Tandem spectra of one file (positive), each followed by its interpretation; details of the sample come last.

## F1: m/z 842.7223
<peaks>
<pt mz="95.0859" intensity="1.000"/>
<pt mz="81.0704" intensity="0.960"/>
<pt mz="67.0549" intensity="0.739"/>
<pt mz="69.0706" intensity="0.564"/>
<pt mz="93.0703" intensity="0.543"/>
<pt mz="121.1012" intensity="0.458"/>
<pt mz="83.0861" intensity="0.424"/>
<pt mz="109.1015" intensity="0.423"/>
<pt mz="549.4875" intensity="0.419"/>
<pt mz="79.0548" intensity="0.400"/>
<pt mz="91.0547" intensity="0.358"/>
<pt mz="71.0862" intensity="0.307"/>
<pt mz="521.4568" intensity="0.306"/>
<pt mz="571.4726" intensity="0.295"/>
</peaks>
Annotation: triacylglycerol; TG 50:5; C53H92O6; [M+NH4]+. Elutes at 17.8 min.
Peak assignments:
  m/z 67.0549 C5H7+
  m/z 69.0706 C5H9+
  m/z 71.0862 C5H11+
  m/z 79.0548 C6H7+
  m/z 81.0704 C6H9+
  m/z 83.0861 C6H11+
  m/z 91.0547 C7H7+
  m/z 93.0703 C7H9+
  m/z 95.0859 C7H11+
  m/z 109.1015 C8H13+
  m/z 121.1012 C9H13+
  m/z 521.4568 C33H61O4+
  m/z 549.4875 C35H65O4+
  m/z 571.4726 C37H63O4+

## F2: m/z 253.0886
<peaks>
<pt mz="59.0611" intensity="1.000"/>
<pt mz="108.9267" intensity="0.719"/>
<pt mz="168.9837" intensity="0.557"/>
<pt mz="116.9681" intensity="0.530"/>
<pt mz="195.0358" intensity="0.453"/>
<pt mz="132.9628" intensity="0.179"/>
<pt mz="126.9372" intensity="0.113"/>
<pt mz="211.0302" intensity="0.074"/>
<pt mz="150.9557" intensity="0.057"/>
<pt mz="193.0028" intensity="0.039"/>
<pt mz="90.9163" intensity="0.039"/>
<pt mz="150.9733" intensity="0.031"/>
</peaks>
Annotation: Unknown. Elutes at 17.8 min.

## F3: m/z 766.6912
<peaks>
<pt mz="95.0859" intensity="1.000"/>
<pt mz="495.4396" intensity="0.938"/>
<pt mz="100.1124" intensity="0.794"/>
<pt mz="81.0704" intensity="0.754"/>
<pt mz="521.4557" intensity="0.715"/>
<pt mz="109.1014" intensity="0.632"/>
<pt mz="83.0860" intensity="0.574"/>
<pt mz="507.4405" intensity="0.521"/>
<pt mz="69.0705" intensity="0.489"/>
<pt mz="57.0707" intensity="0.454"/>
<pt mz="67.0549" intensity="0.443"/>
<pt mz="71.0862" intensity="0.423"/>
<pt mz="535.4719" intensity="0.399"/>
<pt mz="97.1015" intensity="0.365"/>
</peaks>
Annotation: Formula only (level 4): ion C47H92NO6+; adduct uncertain. Elutes at 17.8 min.
Peak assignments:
  m/z 57.0707 C4H9+
  m/z 67.0549 C5H7+
  m/z 69.0705 C5H9+
  m/z 71.0862 C5H11+
  m/z 81.0704 C6H9+
  m/z 83.0860 C6H11+
  m/z 95.0859 C7H11+
  m/z 97.1015 C7H13+
  m/z 100.1124 C6H14N+
  m/z 109.1014 C8H13+
  m/z 507.4405 C32H59O4+
  m/z 521.4557 C33H61O4+
  m/z 535.4719 C34H63O4+

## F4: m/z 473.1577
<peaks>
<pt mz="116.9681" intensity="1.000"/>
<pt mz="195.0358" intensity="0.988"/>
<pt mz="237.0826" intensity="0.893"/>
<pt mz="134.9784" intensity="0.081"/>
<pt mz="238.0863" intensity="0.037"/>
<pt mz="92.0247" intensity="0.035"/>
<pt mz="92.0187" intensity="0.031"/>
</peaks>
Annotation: Not annotated. Elutes at 17.8 min.

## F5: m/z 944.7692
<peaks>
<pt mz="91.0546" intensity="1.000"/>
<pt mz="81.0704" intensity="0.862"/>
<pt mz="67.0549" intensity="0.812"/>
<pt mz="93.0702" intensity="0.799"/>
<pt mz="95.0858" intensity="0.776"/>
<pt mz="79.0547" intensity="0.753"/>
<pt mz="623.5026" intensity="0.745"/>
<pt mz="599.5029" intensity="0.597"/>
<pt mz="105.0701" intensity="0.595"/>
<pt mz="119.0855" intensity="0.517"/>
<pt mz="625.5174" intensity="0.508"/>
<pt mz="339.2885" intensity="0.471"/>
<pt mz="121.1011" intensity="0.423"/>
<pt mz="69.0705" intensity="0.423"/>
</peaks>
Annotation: [M+NH4]+ of TG 58:10, C61H98O6 (rule-based lipid annotation). Elutes at 17.8 min.
Peak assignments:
  m/z 67.0549 C5H7+
  m/z 69.0705 C5H9+
  m/z 79.0547 C6H7+
  m/z 81.0704 C6H9+
  m/z 91.0546 C7H7+
  m/z 93.0702 C7H9+
  m/z 95.0858 C7H11+
  m/z 105.0701 C8H9+
  m/z 119.0855 C9H11+
  m/z 121.1011 C9H13+
  m/z 599.5029 C39H67O4+
  m/z 623.5026 C41H67O4+

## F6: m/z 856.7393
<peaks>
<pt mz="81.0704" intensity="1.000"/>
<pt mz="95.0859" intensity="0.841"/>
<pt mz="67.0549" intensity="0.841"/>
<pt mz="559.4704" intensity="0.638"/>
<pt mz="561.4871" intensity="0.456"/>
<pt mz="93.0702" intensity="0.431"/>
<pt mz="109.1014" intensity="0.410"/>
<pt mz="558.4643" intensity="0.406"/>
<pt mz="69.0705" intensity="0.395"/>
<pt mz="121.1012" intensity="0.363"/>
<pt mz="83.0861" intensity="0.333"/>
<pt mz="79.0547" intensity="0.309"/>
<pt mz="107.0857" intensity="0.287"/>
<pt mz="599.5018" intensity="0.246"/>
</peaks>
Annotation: Level 3: TG 51:5 | C54H94O6 | [M+NH4]+. Sum composition; the individual chains are not resolved. Elutes at 17.8 min.
Peak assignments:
  m/z 67.0549 C5H7+
  m/z 69.0705 C5H9+
  m/z 79.0547 C6H7+
  m/z 81.0704 C6H9+
  m/z 83.0861 C6H11+
  m/z 93.0702 C7H9+
  m/z 95.0859 C7H11+
  m/z 107.0857 C8H11+
  m/z 109.1014 C8H13+
  m/z 121.1012 C9H13+
  m/z 558.4643 C36H62O4+•
  m/z 561.4871 C36H65O4+

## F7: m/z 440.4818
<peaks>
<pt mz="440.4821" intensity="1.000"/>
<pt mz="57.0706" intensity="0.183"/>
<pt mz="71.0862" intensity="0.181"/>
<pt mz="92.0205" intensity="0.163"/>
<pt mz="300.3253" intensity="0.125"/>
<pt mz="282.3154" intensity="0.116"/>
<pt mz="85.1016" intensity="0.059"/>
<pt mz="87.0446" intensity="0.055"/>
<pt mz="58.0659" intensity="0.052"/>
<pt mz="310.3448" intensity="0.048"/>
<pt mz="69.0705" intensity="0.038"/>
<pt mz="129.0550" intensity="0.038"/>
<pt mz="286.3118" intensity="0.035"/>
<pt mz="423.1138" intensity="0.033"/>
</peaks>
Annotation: Ion formula C29H62NO+; adduct and structure open. Elutes at 17.8 min.
Peak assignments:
  m/z 57.0706 C4H9+
  m/z 58.0659 C3H8N+
  m/z 69.0705 C5H9+
  m/z 71.0862 C5H11+
  m/z 85.1016 C6H13+
  m/z 282.3154 C19H40N+
  m/z 286.3118 C18H40NO+
  m/z 440.4821 precursor

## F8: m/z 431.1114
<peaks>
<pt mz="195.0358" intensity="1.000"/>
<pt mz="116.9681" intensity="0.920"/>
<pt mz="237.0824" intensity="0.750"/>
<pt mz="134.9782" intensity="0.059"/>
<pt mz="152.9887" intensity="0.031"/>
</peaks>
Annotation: Unknown. Elutes at 17.8 min.

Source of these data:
Source: Homo sapiens
Mass spectrometer: Q-Exactive MS
Study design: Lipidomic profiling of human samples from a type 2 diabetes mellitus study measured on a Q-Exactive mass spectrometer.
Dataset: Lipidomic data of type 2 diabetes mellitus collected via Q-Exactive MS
